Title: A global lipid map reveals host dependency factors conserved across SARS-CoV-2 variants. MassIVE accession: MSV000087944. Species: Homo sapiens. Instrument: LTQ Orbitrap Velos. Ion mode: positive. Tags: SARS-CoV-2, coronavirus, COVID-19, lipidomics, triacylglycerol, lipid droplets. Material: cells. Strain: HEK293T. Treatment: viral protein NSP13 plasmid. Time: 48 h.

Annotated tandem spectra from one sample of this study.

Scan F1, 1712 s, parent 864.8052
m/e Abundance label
549.6121 2.3
551.5865 8.0
563.5725 53.4
565.5937 53.9 C38H77O2+
577.5588 68.7 C38H73O3+
579.5972 26.0
591.5748 100.0 C39H75O3+
593.5372 5.3
605.5809 13.7
847.7607 9.2
864.8164 3.2
Annotation: Ion formula C54H106NO6+; adduct and structure open. Class: Glycerolipids.

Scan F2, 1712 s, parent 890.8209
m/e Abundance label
95.0858 20.4 C7H11+
97.1015 12.1 C7H13+
109.1015 14.2 C8H13+
111.1172 7.6 C8H15+
121.1016 9.8 C9H13+
123.1172 8.2 C9H15+
135.1173 10.6 C10H15+
149.1331 6.9 C11H17+
247.2434 6.6 C18H31+
251.2382 6.2 C17H31O+
265.2537 18.0 C18H33O+
563.5054 6.0 C36H67O4+
577.5213 26.1 C37H69O4+
589.5211 33.8 C38H69O4+
591.5367 100.0 C38H71O4+
603.5363 30.3 C39H71O4+
605.5524 30.9 C39H73O4+
617.5523 29.9 C40H73O4+
Annotation: Lipid: TG 53:2 (C56H104O6, [M+NH4]+).

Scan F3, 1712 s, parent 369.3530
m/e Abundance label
95.0859 8.2 C7H11+
109.1016 10.1 C8H13+
123.1173 5.1 C9H15+
135.1174 12.6 C10H15+
147.1174 16.5 C11H15+
149.1331 8.8 C11H17+
161.1331 17.8 C12H17+
163.1488 4.5 C12H19+
175.1488 8.9 C13H19+ (C14H26 lost)
189.1645 6.3 C14H21+ (C13H24 lost)
203.1802 5.3 C15H23+ (C12H22 lost)
215.1802 6.9 C16H23+ (C11H22 lost)
233.2273 4.9 C17H29+ (C10H16 lost)
243.2117 7.4 C18H27+ (C9H18 lost)
257.2275 6.4 C19H29+ (C8H16 lost)
259.2432 6.9 C19H31+ (C8H14 lost)
287.2744 4.7 C21H35+ (C6H10 lost)
369.3529 100.0 C27H45+ (precursor)
Annotation: Ion formula C27H45+; adduct and structure open. Class: Steroids and steroid derivatives.
